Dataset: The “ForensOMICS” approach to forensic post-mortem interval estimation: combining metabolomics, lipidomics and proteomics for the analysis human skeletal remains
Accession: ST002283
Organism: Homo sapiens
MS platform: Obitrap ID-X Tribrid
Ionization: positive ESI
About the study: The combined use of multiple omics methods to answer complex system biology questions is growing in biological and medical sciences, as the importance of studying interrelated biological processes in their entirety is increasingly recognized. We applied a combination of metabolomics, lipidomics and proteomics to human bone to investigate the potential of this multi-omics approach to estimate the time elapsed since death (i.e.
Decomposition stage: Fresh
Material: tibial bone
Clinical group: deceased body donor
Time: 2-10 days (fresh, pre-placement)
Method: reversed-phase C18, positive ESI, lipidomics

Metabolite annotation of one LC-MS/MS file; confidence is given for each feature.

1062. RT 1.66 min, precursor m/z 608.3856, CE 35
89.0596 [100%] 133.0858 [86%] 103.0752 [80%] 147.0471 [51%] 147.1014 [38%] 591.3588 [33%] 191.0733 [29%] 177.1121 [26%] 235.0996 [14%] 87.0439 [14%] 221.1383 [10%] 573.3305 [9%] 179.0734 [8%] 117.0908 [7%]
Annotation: Composition C26H58NO14+; not identified further.

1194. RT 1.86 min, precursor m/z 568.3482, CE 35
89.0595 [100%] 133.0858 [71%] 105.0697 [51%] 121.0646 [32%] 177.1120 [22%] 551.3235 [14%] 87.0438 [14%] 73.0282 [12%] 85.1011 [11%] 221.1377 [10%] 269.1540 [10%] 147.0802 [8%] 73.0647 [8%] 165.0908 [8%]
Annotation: Fragment formulas: 121.0646 C8H9O+, 105.0697 C8H9+, 89.0595 C4H9O2+. C30H50NO9+; most likely C30H46O9 as [M+NH4]+. No structure assigned.
Chance of each structure for C30H46O9 [M+NH4]+: CC(c1ccccc1)c1ccc(OCCOCCOCCOCCOCCOCCOCCOCCO)cc1 (in silico), p=0.17; something else, p=0.83

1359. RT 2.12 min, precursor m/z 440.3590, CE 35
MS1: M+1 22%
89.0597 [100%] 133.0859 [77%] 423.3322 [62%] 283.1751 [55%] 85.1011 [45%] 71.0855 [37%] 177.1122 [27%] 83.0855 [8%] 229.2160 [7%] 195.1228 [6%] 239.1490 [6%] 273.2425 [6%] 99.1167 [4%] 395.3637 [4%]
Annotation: C22H50NO7+; most likely C22H46O7 as [M+NH4]+. No structure assigned.
Chance of each structure for C22H46O7 [M+NH4]+: CCCCCCCCCCOCCOCCOCCOCCOCCOCCO, p=0.45; CC(C)CCCCCCCOCCOCCOCCOCCOCCOCCO, p=0.06; something else, p=0.49

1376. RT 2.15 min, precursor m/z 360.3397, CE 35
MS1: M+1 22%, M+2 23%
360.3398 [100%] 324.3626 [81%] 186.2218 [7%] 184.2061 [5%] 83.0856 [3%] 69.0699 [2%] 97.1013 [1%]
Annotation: No confident match or formula.

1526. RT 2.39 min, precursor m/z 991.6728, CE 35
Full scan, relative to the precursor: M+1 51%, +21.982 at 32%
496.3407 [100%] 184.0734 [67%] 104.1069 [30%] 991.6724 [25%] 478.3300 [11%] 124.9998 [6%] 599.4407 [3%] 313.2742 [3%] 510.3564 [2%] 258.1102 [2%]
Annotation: Composition C48H101N2O14P2+; not identified further. Likely class: Glycerophospholipids.

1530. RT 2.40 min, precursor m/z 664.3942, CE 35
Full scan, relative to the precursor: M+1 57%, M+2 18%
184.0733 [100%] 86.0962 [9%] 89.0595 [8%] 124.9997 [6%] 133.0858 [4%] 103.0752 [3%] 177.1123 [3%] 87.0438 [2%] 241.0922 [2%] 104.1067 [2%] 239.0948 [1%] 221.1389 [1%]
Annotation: Fragments are those of a phosphatidylcholine. Mass fits PC 28:7, C36H58NO8P, as [M+H]+.

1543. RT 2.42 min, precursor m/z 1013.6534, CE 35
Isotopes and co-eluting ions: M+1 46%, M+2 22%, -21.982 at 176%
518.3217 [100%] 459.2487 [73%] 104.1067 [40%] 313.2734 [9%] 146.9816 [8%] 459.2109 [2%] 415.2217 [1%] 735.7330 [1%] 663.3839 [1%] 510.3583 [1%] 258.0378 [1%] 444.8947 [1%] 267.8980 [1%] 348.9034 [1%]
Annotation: Composition C48H100N2NaO14P2+; not identified further. Likely class: Glycerophospholipids.

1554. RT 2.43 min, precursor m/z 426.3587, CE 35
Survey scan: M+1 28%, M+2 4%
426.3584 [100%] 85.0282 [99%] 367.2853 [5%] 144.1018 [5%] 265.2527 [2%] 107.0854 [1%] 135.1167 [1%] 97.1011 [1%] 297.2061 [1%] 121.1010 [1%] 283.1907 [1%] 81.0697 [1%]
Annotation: Fragment formulas: 367.2853 C22H39O4+, 144.1018 C7H14NO2+, 85.0282 C4H5O2+. Composition C25H48NO4+; not identified further. Likely class: Fatty Acyls.

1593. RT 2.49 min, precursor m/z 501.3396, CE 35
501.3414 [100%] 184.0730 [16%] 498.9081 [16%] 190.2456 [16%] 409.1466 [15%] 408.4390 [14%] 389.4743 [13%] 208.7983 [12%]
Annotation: Not annotated.

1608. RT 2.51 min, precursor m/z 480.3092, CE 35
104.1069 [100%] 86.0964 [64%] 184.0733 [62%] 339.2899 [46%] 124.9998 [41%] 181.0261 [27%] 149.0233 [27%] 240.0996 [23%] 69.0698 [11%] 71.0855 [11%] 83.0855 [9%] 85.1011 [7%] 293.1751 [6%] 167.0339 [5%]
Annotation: Composition C23H47NO7P+; not identified further. Likely class: Glycerophospholipids.

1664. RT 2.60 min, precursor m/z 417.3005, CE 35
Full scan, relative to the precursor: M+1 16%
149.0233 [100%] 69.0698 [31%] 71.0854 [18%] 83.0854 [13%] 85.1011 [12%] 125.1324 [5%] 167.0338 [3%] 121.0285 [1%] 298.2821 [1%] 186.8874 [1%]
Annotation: Main product ions: 149.0233 C8H5O3+, 125.1324 C9H17+, 85.1011 C6H13+, 83.0854 C6H11+, 71.0854 C5H11+, 69.0698 C5H9+. Ion formula probably C26H41O4+.

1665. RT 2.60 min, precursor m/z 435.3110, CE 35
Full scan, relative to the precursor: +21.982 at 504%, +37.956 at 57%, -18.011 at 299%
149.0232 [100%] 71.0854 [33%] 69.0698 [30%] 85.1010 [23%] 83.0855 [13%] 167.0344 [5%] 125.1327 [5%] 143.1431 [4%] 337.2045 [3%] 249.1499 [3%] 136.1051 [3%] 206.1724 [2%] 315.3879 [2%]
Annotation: C26H43O5+; most likely C26H42O5 as [M+H]+. No structure assigned. This ion alone may not settle the call.

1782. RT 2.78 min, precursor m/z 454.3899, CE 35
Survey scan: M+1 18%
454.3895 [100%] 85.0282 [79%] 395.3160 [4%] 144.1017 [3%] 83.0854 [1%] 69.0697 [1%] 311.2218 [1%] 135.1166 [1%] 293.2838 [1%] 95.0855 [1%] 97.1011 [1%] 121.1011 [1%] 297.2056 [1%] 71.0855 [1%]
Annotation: Assigned ions: 395.3160 C24H43O4+, 144.1017 C7H14NO2+, 95.0855 C7H11+, 85.0282 C4H5O2+. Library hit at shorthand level: CAR 20:1 | C27H51NO4 | [M+H]+. Compound class: acylcarnitine.

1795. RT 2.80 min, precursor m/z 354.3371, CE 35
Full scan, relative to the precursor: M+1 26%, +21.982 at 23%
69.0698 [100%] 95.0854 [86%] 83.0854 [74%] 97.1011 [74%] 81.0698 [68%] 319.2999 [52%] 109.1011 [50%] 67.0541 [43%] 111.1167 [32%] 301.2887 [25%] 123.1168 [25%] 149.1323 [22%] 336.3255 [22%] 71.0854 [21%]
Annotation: Fragment formulas: 95.0854 C7H11+, 69.0698 C5H9+. Composition C22H44NO2+; not identified further.

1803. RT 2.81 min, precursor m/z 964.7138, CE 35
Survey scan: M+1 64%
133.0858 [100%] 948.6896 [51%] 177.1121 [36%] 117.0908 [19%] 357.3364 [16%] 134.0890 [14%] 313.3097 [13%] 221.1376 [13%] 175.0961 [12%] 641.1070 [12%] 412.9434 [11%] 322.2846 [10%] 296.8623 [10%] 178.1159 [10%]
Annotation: C48H102NO17+; most likely C48H98O17 as [M+NH4]+. No structure assigned. Likely class: Organooxygen compounds.
Chance of each structure for C48H98O17 [M+NH4]+: CCCCCCCCCCCCCCCCOCCOCCOCCOCCOCCOCCOCCOCCOCCOCCOCCOCCOCCOCCOCCOCCO, p=0.49; something else, p=0.51

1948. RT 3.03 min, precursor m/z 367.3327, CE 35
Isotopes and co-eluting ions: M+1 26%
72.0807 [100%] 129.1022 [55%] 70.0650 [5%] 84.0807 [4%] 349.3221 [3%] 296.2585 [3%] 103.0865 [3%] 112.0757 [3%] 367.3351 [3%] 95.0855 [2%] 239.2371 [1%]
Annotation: C22H43N2O2+; most likely C22H42N2O2 as [M+H]+. No structure assigned.
Chance of each structure for C22H42N2O2 [M+H]+: CCCCCCCCCCCCCCCC(=O)NCC(=O)N1CCCC1 (in silico), p=0.14; something else, p=0.86

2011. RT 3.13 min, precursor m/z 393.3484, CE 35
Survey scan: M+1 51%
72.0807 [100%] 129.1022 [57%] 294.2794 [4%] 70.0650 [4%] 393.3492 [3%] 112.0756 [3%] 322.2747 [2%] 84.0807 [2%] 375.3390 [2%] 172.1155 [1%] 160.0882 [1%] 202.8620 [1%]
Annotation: Best formula C24H44N2O2 as [M+H]+; not identified further.

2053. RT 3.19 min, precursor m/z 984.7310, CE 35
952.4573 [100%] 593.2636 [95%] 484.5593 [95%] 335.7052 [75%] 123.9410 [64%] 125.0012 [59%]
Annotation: No annotation.

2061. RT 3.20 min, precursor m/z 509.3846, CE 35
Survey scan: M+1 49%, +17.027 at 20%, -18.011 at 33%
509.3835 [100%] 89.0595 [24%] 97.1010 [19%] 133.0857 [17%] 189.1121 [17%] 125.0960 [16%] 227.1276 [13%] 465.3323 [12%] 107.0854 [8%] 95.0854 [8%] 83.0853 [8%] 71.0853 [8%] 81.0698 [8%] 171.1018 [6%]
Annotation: Assigned ions: 227.1276 C12H19O4+, 189.1121 C9H17O4+, 125.0960 C8H13O+, 97.1010 C7H13+. The ion is best explained as C30H53O6+.

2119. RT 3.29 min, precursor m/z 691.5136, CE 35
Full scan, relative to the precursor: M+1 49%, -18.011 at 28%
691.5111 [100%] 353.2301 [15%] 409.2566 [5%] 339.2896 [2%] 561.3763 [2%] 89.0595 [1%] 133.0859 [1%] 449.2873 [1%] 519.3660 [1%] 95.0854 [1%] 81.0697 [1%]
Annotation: Peaks explained: 561.3763 C31H54NaO7+, 449.2873 C24H42NaO6+, 339.2896 C21H39O3+. C39H72NaO8+; most likely C39H72O8 as [M+Na]+. No structure assigned.

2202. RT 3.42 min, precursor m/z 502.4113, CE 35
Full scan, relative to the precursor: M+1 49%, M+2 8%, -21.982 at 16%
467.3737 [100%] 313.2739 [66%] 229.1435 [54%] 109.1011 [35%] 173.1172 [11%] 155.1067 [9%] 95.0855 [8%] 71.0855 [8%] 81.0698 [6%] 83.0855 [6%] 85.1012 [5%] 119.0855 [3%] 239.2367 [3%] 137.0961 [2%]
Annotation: Ion formula probably C28H56NO6+.

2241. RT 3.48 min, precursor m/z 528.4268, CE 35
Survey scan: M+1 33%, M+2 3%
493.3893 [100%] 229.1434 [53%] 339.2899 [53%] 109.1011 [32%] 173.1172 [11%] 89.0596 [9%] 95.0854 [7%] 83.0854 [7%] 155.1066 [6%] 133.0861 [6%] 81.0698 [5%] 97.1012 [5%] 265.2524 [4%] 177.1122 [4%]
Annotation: Composition C30H58NO6+; not identified further.

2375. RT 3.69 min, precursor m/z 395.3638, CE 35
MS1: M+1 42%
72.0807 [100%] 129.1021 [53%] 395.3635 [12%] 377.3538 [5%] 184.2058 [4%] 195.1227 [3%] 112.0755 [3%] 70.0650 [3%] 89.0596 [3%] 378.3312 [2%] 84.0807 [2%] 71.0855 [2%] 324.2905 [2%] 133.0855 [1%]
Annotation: Level 4: C24H47N2O2+.

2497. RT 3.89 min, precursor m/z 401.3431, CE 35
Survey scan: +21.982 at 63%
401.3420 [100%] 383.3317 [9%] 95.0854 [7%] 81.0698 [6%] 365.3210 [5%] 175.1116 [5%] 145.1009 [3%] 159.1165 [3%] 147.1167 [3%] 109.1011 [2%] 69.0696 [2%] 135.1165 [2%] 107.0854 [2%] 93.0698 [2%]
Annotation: Composition C27H45O2+; not identified further. Likely class: Steroids and steroid derivatives.

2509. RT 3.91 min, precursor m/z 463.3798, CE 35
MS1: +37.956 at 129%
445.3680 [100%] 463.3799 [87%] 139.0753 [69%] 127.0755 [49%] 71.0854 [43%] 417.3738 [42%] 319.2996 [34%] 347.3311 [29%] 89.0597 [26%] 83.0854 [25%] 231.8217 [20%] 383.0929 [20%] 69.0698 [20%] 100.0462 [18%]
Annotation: Fragment formulas: 445.3680 C29H49O3+, 417.3738 C28H49O2+, 319.2996 C22H39O+, 139.0753 C8H11O2+, 127.0755 C7H11O2+, 71.0854 C5H11+. Ion formula probably C29H51O4+.
Chance of each structure for C29H50O4 [M+H]+: Alpha-Tocospiro A, CC(=O)C1(O)C(C)=C(C)C(=O)C12CCC(C)(CCCC(C)CCCC(C)CCCC(C)C)O2, p=0.24; CC(=O)C12OC(C)(CCCC(C)CCCC(C)CCCC(C)C)CCC1(O)C(=O)C(C)=C2C, p=0.07; CC1=C(C)C(=O)C2(C)OC(C)(CCCC(C)CCCC(C)CCCC(C)C)CCC2(O)C1=O, p=0.05; CC1=C(C)C(=O)C2(CCC(C)(O)CCCC(C)CCCC(C)CCCC(C)C)OC2(C)C1=O, p=0.05; CC1=C(C)C(=O)C2(CCC(C)(CCCC(C)CCCC(C)CCCC(C)C)O2)C(C)(O)C1=O, p=0.05; something else, p=0.54

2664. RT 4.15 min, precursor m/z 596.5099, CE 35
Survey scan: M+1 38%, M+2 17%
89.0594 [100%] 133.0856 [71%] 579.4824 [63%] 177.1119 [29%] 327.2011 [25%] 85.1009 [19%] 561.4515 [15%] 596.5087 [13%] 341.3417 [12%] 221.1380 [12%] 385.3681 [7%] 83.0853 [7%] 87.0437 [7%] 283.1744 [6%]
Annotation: Peaks explained: 579.4824 C32H67O8+, 327.2011 C14H31O8+, 85.1009 C6H13+, 83.0853 C6H11+. C32H70NO8+; most likely C32H66O8 as [M+NH4]+. No structure assigned.
Chance of each structure for C32H66O8 [M+NH4]+: CCCCCCCCCCCCCCCCCCOCCOCCOCCOCCOCCOCCOCCO, p=0.51; something else, p=0.49

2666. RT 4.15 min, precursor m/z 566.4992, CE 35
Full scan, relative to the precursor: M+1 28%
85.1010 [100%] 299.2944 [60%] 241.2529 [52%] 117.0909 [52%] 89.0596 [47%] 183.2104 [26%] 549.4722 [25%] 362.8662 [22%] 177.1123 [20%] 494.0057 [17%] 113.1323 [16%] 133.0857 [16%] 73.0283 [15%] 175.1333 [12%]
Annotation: C31H68NO7+; most likely C31H64O7 as [M+NH4]+. No structure assigned. Likely class: Organooxygen compounds.
Chance of each structure for C31H64O7 [M+NH4]+: CCCCCCCCCCCCCOCC(C)OCC(C)OCC(C)OCC(C)OCC(C)OCC(C)O (in silico), p=0.18; something else, p=0.82

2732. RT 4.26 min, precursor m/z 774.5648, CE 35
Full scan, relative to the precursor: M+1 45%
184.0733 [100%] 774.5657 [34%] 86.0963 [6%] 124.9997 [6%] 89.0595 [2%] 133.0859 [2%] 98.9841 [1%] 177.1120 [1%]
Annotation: Composition C42H81NO9P+; not identified further. Likely class: Glycerophospholipids.

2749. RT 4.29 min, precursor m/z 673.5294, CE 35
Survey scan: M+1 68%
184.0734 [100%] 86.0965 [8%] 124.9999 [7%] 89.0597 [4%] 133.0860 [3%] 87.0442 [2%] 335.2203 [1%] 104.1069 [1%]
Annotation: Fragments: 184.0734 C5H15NO4P+, 124.9999 C2H6O4P+, 86.0965 C5H12N+. Level 3: SM 32:2;O2 | C37H73N2O6P | [M+H]+.

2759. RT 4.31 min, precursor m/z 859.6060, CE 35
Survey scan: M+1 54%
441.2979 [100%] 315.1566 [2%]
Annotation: Composition C52H84NaO8+; not identified further.

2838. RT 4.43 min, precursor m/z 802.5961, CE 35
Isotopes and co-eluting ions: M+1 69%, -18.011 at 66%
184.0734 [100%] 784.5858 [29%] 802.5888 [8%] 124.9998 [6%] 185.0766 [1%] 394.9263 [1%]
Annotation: Lipid PC 36:2;O (C44H84NO9P, [M+H]+); chains and positions are not fixed.

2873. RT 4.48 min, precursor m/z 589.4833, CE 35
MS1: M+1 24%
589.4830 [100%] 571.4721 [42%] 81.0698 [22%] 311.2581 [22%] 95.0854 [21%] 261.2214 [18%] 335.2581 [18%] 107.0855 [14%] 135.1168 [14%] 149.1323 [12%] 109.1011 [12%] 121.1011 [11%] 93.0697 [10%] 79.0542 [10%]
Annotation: Composition C37H65O5+; not identified further. Likely class: Glycerolipids.

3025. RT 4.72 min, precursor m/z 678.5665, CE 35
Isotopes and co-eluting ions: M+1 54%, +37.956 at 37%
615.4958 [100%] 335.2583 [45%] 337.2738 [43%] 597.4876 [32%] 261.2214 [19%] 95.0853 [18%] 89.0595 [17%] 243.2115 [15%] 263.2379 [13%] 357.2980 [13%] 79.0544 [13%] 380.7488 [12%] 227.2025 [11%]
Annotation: C41H76NO6+; most likely C41H72O6 as [M+NH4]+. No structure assigned. Likely class: Glycerolipids.
